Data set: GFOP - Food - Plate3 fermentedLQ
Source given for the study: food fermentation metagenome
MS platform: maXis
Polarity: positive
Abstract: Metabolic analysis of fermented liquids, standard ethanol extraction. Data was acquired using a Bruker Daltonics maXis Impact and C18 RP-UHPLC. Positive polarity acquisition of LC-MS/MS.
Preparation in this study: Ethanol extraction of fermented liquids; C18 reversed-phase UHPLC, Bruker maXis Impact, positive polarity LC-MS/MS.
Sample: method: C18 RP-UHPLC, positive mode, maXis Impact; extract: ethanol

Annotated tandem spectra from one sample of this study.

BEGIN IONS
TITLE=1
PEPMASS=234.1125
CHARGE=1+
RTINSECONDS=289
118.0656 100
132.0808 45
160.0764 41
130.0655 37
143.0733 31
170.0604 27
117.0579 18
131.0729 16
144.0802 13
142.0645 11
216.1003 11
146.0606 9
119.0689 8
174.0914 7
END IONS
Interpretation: C13H16NO3+; most likely C13H15NO3 as [M+H]+. No structure assigned.
Ranked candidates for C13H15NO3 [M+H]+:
- ethyl 2-hydroxy-3-(1H-indol-2-yl)propanoate, CCOC(=O)C(O)Cc1cc2ccccc2[nH]1 (0.17)
- ethyl 2-hydroxy-3-(1H-indol-3-yl)propanoate, CCOC(=O)C(O)Cc1c[nH]c2ccccc12 (in silico) (0.12)
- not listed (0.71)

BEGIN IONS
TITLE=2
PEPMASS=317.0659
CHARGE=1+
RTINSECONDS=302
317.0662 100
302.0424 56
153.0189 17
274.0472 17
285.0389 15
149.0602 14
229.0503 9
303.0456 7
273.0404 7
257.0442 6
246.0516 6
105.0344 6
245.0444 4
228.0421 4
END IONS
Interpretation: Composition C16H13O7+; not identified further. Class: Flavonoids.

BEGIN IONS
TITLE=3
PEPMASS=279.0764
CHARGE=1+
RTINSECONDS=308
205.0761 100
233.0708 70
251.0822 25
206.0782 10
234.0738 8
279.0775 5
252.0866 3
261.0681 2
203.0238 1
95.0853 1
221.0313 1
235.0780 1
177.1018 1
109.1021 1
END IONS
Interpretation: Fragments: 251.0822 C15H11N2O2+, 233.0708 C15H9N2O+, 205.0761 C14H9N2+. C16H11N2O3+; most likely C16H10N2O3 as [M+H]+. No structure assigned.
Ranked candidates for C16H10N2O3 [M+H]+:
- 1-(furan-3-yl)-9H-pyrido[3,4-b]indole-3-carboxylic acid, O=C(O)c1cc2c([nH]c3ccccc32)c(-c2ccoc2)n1 (0.17)
- Dehydroxymethylflazine, O=C(O)c1cc2c([nH]c3ccccc32)c(-c2ccco2)n1 (0.15)
- not listed (0.68)

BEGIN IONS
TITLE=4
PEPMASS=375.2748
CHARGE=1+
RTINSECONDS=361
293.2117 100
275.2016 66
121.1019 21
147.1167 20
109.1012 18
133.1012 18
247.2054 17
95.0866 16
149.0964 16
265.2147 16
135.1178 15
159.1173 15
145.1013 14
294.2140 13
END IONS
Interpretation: Peaks explained: 293.2117 C18H29O3+, 275.2016 C18H27O2+, 147.1167 C11H15+, 121.1019 C9H13+. C20H39O6+; most likely C20H38O6 as [M+H]+. No structure assigned. Class: Fatty Acyls.
Ranked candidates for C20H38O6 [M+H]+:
- Dimethyl (+/-)-phloionate, COC(=O)CCCCCCCC(O)C(O)CCCCCCCC(=O)OC (0.12)
- CCOC(=O)CCCCCCCC(O)C(O)CCCCCCCC(=O)O (in silico) (0.06)
- not listed (0.82)

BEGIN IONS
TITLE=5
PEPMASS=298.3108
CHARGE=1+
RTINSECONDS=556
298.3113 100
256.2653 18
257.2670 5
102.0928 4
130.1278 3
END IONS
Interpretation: C19H40NO+; most likely C19H39NO as [M+H]+. No structure assigned. Class: Fatty Acyls.
Ranked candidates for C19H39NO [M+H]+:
- Hexadecanoic acid propylamide, CCCCCCCCCCCCCCCC(=O)NCCC (0.23)
- N,N-dimethylheptadecanamide, CCCCCCCCCCCCCCCCC(=O)N(C)C (0.11)
- not listed (0.66)

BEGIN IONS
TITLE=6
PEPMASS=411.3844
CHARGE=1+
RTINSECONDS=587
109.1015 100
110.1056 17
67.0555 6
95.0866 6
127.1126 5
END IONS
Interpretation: Fragments: 127.1126 C8H15O+, 109.1015 C8H13+, 95.0866 C7H11+. Composition C26H51O3+; not identified further. Class: Fatty Acyls.
